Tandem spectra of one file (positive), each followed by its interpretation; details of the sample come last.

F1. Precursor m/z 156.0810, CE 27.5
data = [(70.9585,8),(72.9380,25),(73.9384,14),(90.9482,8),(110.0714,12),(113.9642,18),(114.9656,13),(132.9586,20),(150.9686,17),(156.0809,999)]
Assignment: No annotation.

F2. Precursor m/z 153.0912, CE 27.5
data = [(55.0188,25),(55.0554,10),(67.0549,44,"C5H7+ (loss of C4H6O2)"),(69.0344,69,"C4H5O+ (loss of C5H8O)"),(70.9426,14),(70.9585,16),(79.0549,108,"C6H7+ (loss of C3H6O2)"),(81.0706,43,"C6H9+ (loss of C3H4O2)"),(83.0497,29),(83.0863,10),(91.0549,103,"C7H7+ (loss of C2H6O2)"),(93.0342,11),(93.0705,339,"C7H9+ (loss of C2H4O2)"),(95.0498,146,"C6H7O+ (loss of C3H6O)"),(97.0653,10),(105.0704,38),(107.0492,14),(107.0861,292,"C8H11+ (loss of CH2O2)"),(109.0650,41,"C7H9O+ (loss of C2H4O)"),(111.0444,35),(111.0809,999,"C7H11O+ (loss of C2H2O)"),(111.9687,47),(111.9846,14),(115.0544,11),(117.0704,62,"C9H9+ (loss of 2 H2O)"),(125.0962,52,"C8H13O+ (loss of CO)"),(135.0807,709,"C9H11O+ (loss of H2O)"),(153.0911,976,"C9H13O2+ (precursor)")]
Assignment: Ion formula C9H13O2+; adduct and structure open. (p = 1.00).

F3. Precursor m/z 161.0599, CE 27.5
data = [(55.0190,45),(78.9312,28),(79.0550,108,"C6H7+ (loss of C4H2O2)"),(83.0500,10),(91.0548,38),(95.0495,10),(103.0548,118,"C8H7+ (loss of C2H2O2)"),(105.0704,999,"C8H9+ (loss of C2O2)"),(115.0546,223,"C9H7+ (loss of CH2O2)"),(118.0416,102,"C8H6O+•"),(119.0857,53),(119.9577,77),(131.0495,29),(132.0570,10),(133.0650,613,"C9H9O+ (loss of CO)"),(133.1013,49),(137.9678,31),(143.0499,11),(143.0606,76),(146.0364,12),(161.0598,345,"C10H9O2+ (precursor)")]
Assignment: Ion formula C10H9O2+; adduct and structure open. (p = 1.00).

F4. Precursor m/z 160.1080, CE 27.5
data = [(59.0501,151,"C3H7O+"),(60.0565,17),(86.0607,67,"C4H8NO+ (loss of C2H6N2O)"),(100.0762,10),(101.0088,17),(101.0602,999,"C5H9O2+ (loss of CH5N3)"),(111.0558,17),(118.0865,76,"C5H12NO2+ (loss of CH2N2)"),(119.0191,37),(123.0862,55),(124.0242,13),(128.0821,45,"C5H10N3O+ (loss of CH4O)"),(142.0350,59),(143.0819,18),(160.1081,410,"C6H14N3O2+ (precursor)")]
Assignment: Likely formula C6H13N3O2 ([M+H]+, ion C6H14N3O2+). Likely class: Carboxylic acids and derivatives. (p = 0.95).
Possible structures for C6H13N3O2 [M+H]+ (probability): Guanidinobutyric acid methyl ester, COC(=O)CCCNC(=N)N 36% | delta-guanidinovaleric acid, N=C(N)NCCCCC(=O)O 7% | something else 57%

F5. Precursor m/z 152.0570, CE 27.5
data = [(109.0515,6,"C4H5N4+ (loss of HNCO)"),(110.0353,37,"C4H4N3O+ (loss of CH2N2)"),(128.0457,14),(135.0303,103,"C5H3N4O+ (loss of NH3)"),(152.0568,999,"C5H6N5O+ (precursor)")]
Assignment: Ion formula C5H6N5O+; adduct and structure open. Likely class: Imidazopyrimidines. (p = 1.00).

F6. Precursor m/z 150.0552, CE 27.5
data = [(53.0395,10),(65.0395,11,"C5H5+ (loss of C3H3NO2)"),(67.0551,83,"C5H7+ (loss of C3HNO2)"),(79.0549,14,"C6H7+ (loss of C2HNO2)"),(94.0657,353,"C6H8N+ (loss of C2O2)"),(105.0701,18),(106.0657,114,"C7H8N+ (loss of CO2)"),(113.9640,5),(122.0603,247,"C7H8NO+ (loss of CO)"),(150.0551,999,"C8H8NO2+ (precursor)")]
Assignment: [M+H-H2O]+, C8H9NO3, Cc1ncc(CO)c(C=O)c1O, Pyridoxal [level 2]. (Organoheterocyclic compounds > Pyridines and derivatives). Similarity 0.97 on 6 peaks.

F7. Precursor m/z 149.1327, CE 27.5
data = [(55.0552,52,"C4H7+ (loss of C7H10)"),(57.0708,63,"C4H9+ (loss of C7H8)"),(67.0551,11),(69.0708,204,"C5H9+ (loss of C6H8)"),(79.0551,100,"C6H7+ (loss of C5H10)"),(81.0706,79,"C6H9+ (loss of C5H8)"),(83.0863,22),(91.0549,123,"C7H7+ (loss of C4H10)"),(93.0705,439,"C7H9+ (loss of C4H8)"),(95.0497,24),(95.0861,24),(103.0548,27),(105.0343,19),(105.0704,125,"C8H9+ (loss of C3H8)"),(106.0414,10),(107.0860,999,"C8H11+ (loss of C3H6)"),(108.0813,19),(108.0938,12),(109.0652,30),(119.0858,32),(121.0287,22),(121.0650,39),(121.1015,700,"C9H13+ (loss of C2H4)"),(123.0805,11),(131.0493,59),(131.0860,10),(149.1326,721,"C11H17+ (precursor)")]
Assignment: Ion formula C11H17+; adduct and structure open. (p = 1.00).

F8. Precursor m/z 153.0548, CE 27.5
data = [(65.0395,157,"C5H5+ (loss of C3H4O3)"),(67.0549,28),(70.9426,78),(70.9586,57),(79.0547,24),(82.0420,23),(88.9530,13),(89.0027,58),(93.0341,116,"C6H5O+ (loss of C2H4O2)"),(94.0417,23),(95.0498,85,"C6H7O+ (loss of C2H2O2)"),(97.0652,39),(98.0078,49),(107.0858,13),(110.0366,329,"C6H6O2+•"),(111.0445,207,"C6H7O2+ (loss of C2H2O)"),(111.9687,125),(123.0440,10),(125.0599,999,"C7H9O2+ (loss of CO)"),(129.9790,24),(135.0558,44),(135.9699,10),(153.0546,273,"C8H9O3+ (precursor)")]
Assignment: Ion formula C8H9O3+; adduct and structure open. (p = 1.00).

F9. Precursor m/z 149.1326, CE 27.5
data = [(55.0552,49,"C4H7+ (loss of C7H10)"),(57.0709,60,"C4H9+ (loss of C7H8)"),(67.0551,17),(69.0707,204,"C5H9+ (loss of C6H8)"),(79.0550,96,"C6H7+ (loss of C5H10)"),(81.0706,65,"C6H9+ (loss of C5H8)"),(91.0548,101,"C7H7+ (loss of C4H10)"),(93.0705,387,"C7H9+ (loss of C4H8)"),(95.0497,28),(95.0861,21),(105.0704,129,"C8H9+ (loss of C3H8)"),(107.0860,999,"C8H11+ (loss of C3H6)"),(108.0449,10),(109.0654,31),(119.0858,33),(121.0287,38),(121.0652,31),(121.1014,634,"C9H13+ (loss of C2H4)"),(131.0856,17),(133.1017,11),(134.1091,22),(149.1326,584,"C11H17+ (precursor)")]
Assignment: Ion formula C11H17+; adduct and structure open. (p = 1.00).

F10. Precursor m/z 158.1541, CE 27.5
data = [(56.9656,9),(67.0551,16,"C5H7+ (loss of C4H13NO)"),(70.0660,59,"C4H8N+ (loss of C5H12O)"),(71.0500,133,"C4H7O+ (loss of C5H13N)"),(71.0612,62),(72.0816,52,"C4H10N+ (loss of C5H10O)"),(84.0563,5),(84.0814,11,"C5H10N+ (loss of C4H10O)"),(88.0763,39,"C4H10NO+ (loss of C5H10)"),(88.0875,25),(98.0970,130,"C6H12N+ (loss of C3H8O)"),(98.9759,126),(109.1015,9,"C8H13+ (loss of CH7NO)"),(116.9862,48),(127.0869,5),(134.9963,13),(138.1028,12),(140.1435,70,"C9H18N+ (loss of H2O)"),(158.1541,999,"C9H20NO+ (precursor)")]
Assignment: Likely formula C9H19NO ([M+H]+, ion C9H20NO+). (p = 0.93).

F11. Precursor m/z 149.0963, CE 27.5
data = [(55.0187,13,"C3H3O+ (loss of C7H10)"),(55.0551,5),(60.0564,5),(69.0344,33,"C4H5O+ (loss of C6H8)"),(72.0816,15),(79.0550,43,"C6H7+ (loss of C4H6O)"),(81.0705,10),(91.0549,146,"C7H7+ (loss of C3H6O)"),(93.0705,136,"C7H9+ (loss of C3H4O)"),(95.0497,17,"C6H7O+ (loss of C4H6)"),(103.0545,23,"C8H7+ (loss of C2H6O)"),(105.0704,133,"C8H9+ (loss of C2H4O)"),(106.0417,5),(106.0781,12),(107.0496,42,"C7H7O+ (loss of C3H6)"),(107.0860,33,"C8H11+ (loss of C2H2O)"),(109.0651,36,"C7H9O+ (loss of C3H4)"),(115.0546,13,"C9H7+ (loss of CH6O)"),(116.0624,59,"C9H8+•"),(117.0338,5),(119.0857,26,"C9H11+ (loss of CH2O)"),(121.0292,16),(121.0651,149,"C8H9O+ (loss of C2H4)"),(121.1015,274,"C9H13+ (loss of CO)"),(123.0808,35,"C8H11O+ (loss of C2H2)"),(129.0703,32),(131.0496,5),(131.0857,207,"C10H11+ (loss of H2O)"),(133.0762,14),(134.0726,11),(134.0969,8),(147.0810,20),(149.0963,999,"C10H13O+ (precursor)")]
Assignment: Ion formula C10H13O+; adduct and structure open. (p = 1.00).

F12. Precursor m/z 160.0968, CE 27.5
data = [(59.0500,27,"C3H7O+"),(86.0608,999,"C4H8NO+ (*CCNC(C)=O)"),(100.0764,10,"C5H10NO+ (*CCCNC(C)=O)"),(101.0603,183,"C5H9O2+ (*CCCCC(=O)O)"),(118.0866,35,"C5H12NO2+ (loss of C2H2O)"),(123.0864,10),(142.0353,14)]
Assignment: C2:0 N-Acyl 5-aminovaleric acid, C7H13NO3, [M+H]+, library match (level 2). SMILES CC(=O)NCCCCC(=O)O A positional isomer or stereoisomer could give the same spectrum. Compound class: Lipids and lipid-like molecules > Fatty Acyls. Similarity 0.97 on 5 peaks.

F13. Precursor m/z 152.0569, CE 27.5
data = [(109.0516,8,"C4H5N4+ (loss of HNCO)"),(110.0353,46,"C4H4N3O+ (loss of CH2N2)"),(128.0460,16),(135.0304,83,"C5H3N4O+ (loss of NH3)"),(152.0569,999,"C5H6N5O+ (precursor)")]
Assignment: Ion formula C5H6N5O+; adduct and structure open. Likely class: Imidazopyrimidines. (p = 1.00).

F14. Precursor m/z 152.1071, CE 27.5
data = [(52.0728,8),(55.0187,16,"C3H3O+ (loss of C6H11N)"),(67.0551,84,"C5H7+ (loss of C4H7NO)"),(79.0550,55,"C6H7+ (loss of C3H7NO)"),(84.0450,46,"C4H6NO+ (loss of C5H8)"),(84.0812,17,"C5H10N+ (loss of C4H4O)"),(89.0615,8),(91.0552,15,"C7H7+ (loss of C2H7NO)"),(93.0704,74,"C7H9+ (loss of C2H5NO)"),(95.0861,40,"C7H11+ (loss of C2H3NO)"),(98.0969,33,"C6H12N+ (loss of C3H2O)"),(106.0648,9,"C7H8N+ (loss of C2H6O)"),(107.0494,20,"C7H7O+ (loss of C2H7N)"),(107.0859,52,"C8H11+ (loss of CH3NO)"),(109.1016,93,"C8H13+ (loss of HNCO)"),(110.0603,41,"C6H8NO+ (loss of C3H6)"),(110.0962,9,"C7H12N+ (loss of C2H2O)"),(110.8659,8),(117.0700,43,"C9H9+ (loss of H2O + NH3)"),(124.1123,42,"C8H14N+ (loss of CO)"),(134.0966,203,"C9H12N+ (loss of H2O)"),(135.0806,154,"C9H11O+ (loss of NH3)"),(152.1070,999,"C9H14NO+ (precursor)")]
Assignment: Ion formula C9H14NO+; adduct and structure open. (p = 0.99).
Possible structures for C9H13NO [M+H]+ (probability): 9-azabicyclo[6.2.0]dec-4-en-10-one, O=C1NC2CCC=CCCC12 20% | 3-cyclopentylidenepyrrolidin-2-one, O=C1NCCC1=C1CCCC1 5% | something else 75%

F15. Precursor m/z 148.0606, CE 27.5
data = [(56.0505,29,"C3H6N+ (loss of C2H4O4)"),(70.0660,14),(84.0451,999,"C4H6NO+ (loss of CH2O2 + H2O)"),(85.0292,21,"C4H5O2+ (loss of CH5NO2)"),(85.0484,30),(102.0555,286,"C4H8NO2+ (loss of CH2O2)"),(130.0501,241,"C5H8NO3+ (loss of H2O)"),(130.0974,16),(131.0537,35),(148.0605,50,"C5H10NO4+ (precursor)")]
Assignment: [M+H]+ of glutamic acid (C5H9NO4); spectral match. NC(CCC(=O)O)C(=O)O No standard was run, so an isomer is possible. Belongs to Organic acids and derivatives > Carboxylic acids and derivatives. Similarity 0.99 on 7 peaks.

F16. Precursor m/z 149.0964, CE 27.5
data = [(55.0188,12,"C3H3O+ (loss of C7H10)"),(55.0552,23,"C4H7+ (loss of C6H6O)"),(60.0565,5),(65.0394,7),(67.0550,12,"C5H7+ (loss of C5H6O)"),(69.0343,15,"C4H5O+ (loss of C6H8)"),(69.0707,11,"C5H9+ (loss of C5H4O)"),(72.0816,56),(78.0690,138),(79.0551,54,"C6H7+ (loss of C4H6O)"),(81.0706,20,"C6H9+ (loss of C4H4O)"),(84.0564,34),(91.0549,66,"C7H7+ (loss of C3H6O)"),(93.0705,226,"C7H9+ (loss of C3H4O)"),(95.0496,20,"C6H7O+ (loss of C4H6)"),(103.0548,15,"C8H7+ (loss of C2H6O)"),(105.0704,90,"C8H9+ (loss of C2H4O)"),(106.0417,14),(107.0497,13,"C7H7O+ (loss of C3H6)"),(107.0860,64,"C8H11+ (loss of C2H2O)"),(108.0448,18),(108.0809,10),(109.0652,7),(114.1028,5),(116.0540,5),(116.0626,15),(119.0860,18,"C9H11+ (loss of CH2O)"),(121.0287,28),(121.0652,77,"C8H9O+ (loss of C2H4)"),(121.1015,239,"C9H13+ (loss of CO)"),(123.0809,20,"C8H11O+ (loss of C2H2)"),(129.0702,5),(131.0493,11),(131.0857,71,"C10H11+ (loss of H2O)"),(138.1031,26),(149.0963,999,"C10H13O+ (precursor)")]
Assignment: Ion formula C10H13O+; adduct and structure open. (p = 1.00).

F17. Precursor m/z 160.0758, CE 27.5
data = [(117.0574,6,"C8H7N+•"),(123.0860,8),(132.0807,13,"C9H10N+ (loss of CO)"),(160.0758,999,"C10H10NO+ (precursor)")]
Assignment: Likely formula C10H9NO ([M+H]+, ion C10H10NO+). (p = 0.92).
Possible structures for C10H9NO [M+H]+ (probability): Echinopsine, Cn1ccc(=O)c2ccccc21 16% | 2-methylindolizine-1-carbaldehyde, Cc1cn2ccccc2c1C=O 6% | 1-Methyl-1H-indole-3-carbaldehyde, Cn1cc(C=O)c2ccccc21 5% | something else 73%

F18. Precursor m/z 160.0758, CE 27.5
data = [(72.0815,11),(117.0577,7,"C8H7N+•"),(132.0808,16,"C9H10N+ (loss of CO)"),(160.0758,999,"C10H10NO+ (precursor)")]
Assignment: Likely formula C10H9NO ([M+H]+, ion C10H10NO+). (p = 0.91).
Possible structures for C10H9NO [M+H]+ (probability): Echinopsine, Cn1ccc(=O)c2ccccc21 15% | 3-methylimino-1H-inden-2-one, CN=C1C(=O)Cc2ccccc21 7% | 4-methylindole-1-carbaldehyde, Cc1cccc2c1ccn2C=O 5% | something else 73%

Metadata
Study organism: Selaginella moellendorffii
MS platform: Q Exactive
Study: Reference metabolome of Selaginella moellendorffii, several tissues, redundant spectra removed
